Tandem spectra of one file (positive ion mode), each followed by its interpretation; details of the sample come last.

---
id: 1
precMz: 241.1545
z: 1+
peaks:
  70.066: 124  # C4H8N+ loss of C8H13NO3
  84.081: 73  # C5H10N+ loss of C7H11NO3
  86.097: 37
  162.055: 63
  177.139: 586  # C11H17N2+ loss of CH2O2 + H2O
  178.142: 74
  205.134: 148  # C12H17N2O+ loss of 2 H2O
  223.144: 999  # C12H19N2O2+ loss of H2O
  224.148: 164
  241.155: 278  # precursor
-> Ion formula C12H21N2O3+; adduct and structure open. Estimated probability 0.99. RT 1.6 min.

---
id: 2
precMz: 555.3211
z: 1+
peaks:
  70.065: 141  # C4H8N+
  100.076: 999  # C5H10NO+
  131.049: 142  # C9H7O+
  137.060: 283  # C8H9O2+
  155.118: 168  # C8H15N2O+
  161.060: 113  # C10H9O2+
  187.075: 162  # C12H11O2+
  341.139: 172
  537.307: 220
  555.319: 390  # precursor
-> Level 4: C35H42N2O4 | [M+H]+. RT 2.0 min.

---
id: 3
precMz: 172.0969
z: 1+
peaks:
  69.070: 999  # C5H9+ loss of C3H5NO3
  70.074: 58
  76.040: 938  # C2H6NO2+ loss of C6H8O
  97.065: 93  # C6H9O+ loss of C2H5NO2
  111.080: 47  # C7H11O+ loss of CH3NO2
  126.091: 343  # C7H12NO+ loss of CH2O2
  172.097: 708  # precursor
-> Ion formula C8H14NO3+; adduct and structure open. Likely class: Carboxylic acids and derivatives. Estimated probability 1.00. RT 1.8 min.

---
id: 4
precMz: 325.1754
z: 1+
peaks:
  84.081: 85  # C5H10N+
  101.060: 38  # C5H9O2+
  112.076: 45  # C6H10NO+
  130.086: 73  # C6H12NO2+ loss of C10H13NO3
  140.070: 39  # C7H10NO2+ loss of C9H15NO3
  191.082: 103  # C10H11N2O2+ loss of C6H14O3
  207.113: 72  # C11H15N2O2+ loss of C5H10O3
  225.124: 85  # C11H17N2O3+ loss of C5H8O2
  307.164: 48  # C16H23N2O4+ loss of H2O
  325.176: 999  # precursor
-> Tentative composition C16H25N2O5+. Estimated probability 0.56. RT 2.0 min.

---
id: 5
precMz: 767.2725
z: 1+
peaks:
  185.042: 55  # C6H10NaO5+
  232.071: 104  # C11H13NaO4+•
  233.079: 77  # C11H14NaO4+
  395.131: 999
  396.135: 187
-> Ion formula C34H48NaO18+; adduct and structure open. Likely class: Organooxygen compounds. Estimated probability 0.98. RT 1.7 min.

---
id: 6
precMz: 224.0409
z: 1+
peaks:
  61.011: 273  # C2H5S+ loss of C5H9NO3S
  88.022: 477  # C3H6NS+ loss of C4H8O3S
  93.070: 68  # C7H9+ loss of H5NO3S2
  130.032: 108  # C5H8NOS+ loss of C2H6O2S
  134.027: 999  # C4H8NO2S+ loss of C3H6OS
  135.031: 50
  165.055: 86
  176.038: 65  # C6H10NO3S+ loss of CH4S
  179.118: 70
  207.114: 53
-> Ion C7H14NO3S2+, likely [M+H]+ of C7H13NO3S2; structure open. Likely class: Carboxylic acids and derivatives. Estimated probability 0.91. RT 1.8 min.
Ranked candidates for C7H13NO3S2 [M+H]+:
  2-acetamido-3-(methylsulfanylmethylsulfanyl)propanoic acid, CSCSCC(NC(C)=O)C(=O)O (0.40)
  2-acetamido-4-(methyldisulfanyl)butanoic acid, CSSCCC(NC(C)=O)C(=O)O (0.04)
  none of these (0.56)

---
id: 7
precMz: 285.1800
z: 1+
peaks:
  70.064: 64  # C4H8N+
  84.080: 65  # C5H10N+
  86.095: 38  # C5H12N+ loss of C9H13NO4
  116.071: 87  # C5H10NO2+ loss of C9H15NO2
  165.139: 80  # C10H17N2+ loss of C4H8O4
  193.134: 846  # C11H17N2O+ loss of C3H8O3
  194.137: 108
  211.145: 97  # C11H19N2O2+ loss of C3H6O2
  267.170: 106  # C14H23N2O3+ loss of H2O
  285.181: 999  # precursor
-> Tentative composition C14H25N2O4+. Estimated probability 0.78. RT 1.7 min.

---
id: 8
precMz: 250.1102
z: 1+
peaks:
  69.070: 137  # C5H9+ loss of C5H11NO4S
  76.022: 94  # C2H6NS+ loss of C8H14O4
  86.097: 40  # C5H12N+ loss of C5H8O4S
  118.032: 88  # C4H8NOS+ loss of C6H12O3
  122.027: 999  # C3H8NO2S+ loss of C7H12O2
  146.027: 99  # C5H8NO2S+ loss of C5H12O2
  151.123: 36
  164.038: 604  # C5H10NO3S+ loss of C5H10O
  188.071: 55
  233.093: 36
-> Ion C10H20NO4S+, likely [M+H]+ of C10H19NO4S; structure open. Likely class: Carboxylic acids and derivatives. Estimated probability 0.95. RT 1.6 min.
Ranked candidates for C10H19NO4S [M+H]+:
  N-acetylfelinine*, CC(=O)NC(CSC(C)(C)CCO)C(=O)O (0.17)
  CC(=O)NC(CSCCC(C)(C)O)C(=O)O (0.04)
  none of these (0.79)

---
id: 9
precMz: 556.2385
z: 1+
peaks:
  119.049: 256  # C8H7O+
  131.049: 999  # C9H7O+
  137.060: 884  # C8H9O2+
  151.076: 243  # C9H11O2+
  161.060: 837  # C10H9O2+
  163.076: 662  # C10H11O2+
  175.075: 290  # C11H11O2+
  179.070: 203  # C10H11O3+
  187.075: 325  # C12H11O2+
  341.139: 259
-> Ion formula C26H38NO12+; adduct and structure open. Estimated probability 1.00. RT 2.0 min.

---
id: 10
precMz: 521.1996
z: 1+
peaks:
  70.066: 42
  86.097: 34
  103.054: 107  # C8H7+
  131.049: 999  # C9H7O+
  132.053: 92
  133.065: 55  # C9H9O+
  137.060: 39
  161.060: 163  # C10H9O2+
  163.075: 288  # C10H11O2+
-> Ion formula C26H33O11+; adduct and structure open. Estimated probability 1.00. RT 2.0 min.

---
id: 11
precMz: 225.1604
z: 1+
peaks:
  93.070: 19
  96.068: 17
  161.096: 22
  165.055: 23
  179.154: 40  # C11H19N2+ loss of CH2O2
  207.149: 555  # C12H19N2O+ loss of H2O
  208.153: 86
  225.160: 999  # precursor
-> Ion C12H21N2O2+, likely [M+H]+ of C12H20N2O2; structure open. Estimated probability 0.93. RT 2.0 min.
Ranked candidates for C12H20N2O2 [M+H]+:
  8-(1-methylimidazol-2-yl)octanoic acid, Cn1ccnc1CCCCCCCC(=O)O (0.15)
  none of these (0.85)

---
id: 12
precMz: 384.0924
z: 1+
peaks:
  70.065: 124  # C4H8N+
  84.081: 144  # C5H10N+
  85.029: 96  # C4H5O2+
  116.071: 79  # C5H10NO2+
  129.102: 78
  148.112: 222  # C10H14N+
  162.055: 999  # C9H8NO2+
  163.059: 90
  190.050: 298  # C10H8NO3+ loss of C6H10O7
  208.061: 340  # C10H10NO4+ loss of C6H8O6
-> Ion C16H18NO10+, likely [M+H]+ of C16H17NO10; structure open. Likely class: Organooxygen compounds. Estimated probability 0.95. RT 1.4 min.

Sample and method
Organism or sample type: Mus musculus
MS platform: Q Exactive
Study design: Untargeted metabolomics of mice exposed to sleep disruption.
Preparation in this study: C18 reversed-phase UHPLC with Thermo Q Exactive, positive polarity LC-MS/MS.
Strain: C57BL/6N
Method: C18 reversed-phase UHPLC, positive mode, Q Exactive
Treatment: sleep disruption (group not specified)
Title: ONR MouseStudy
Repository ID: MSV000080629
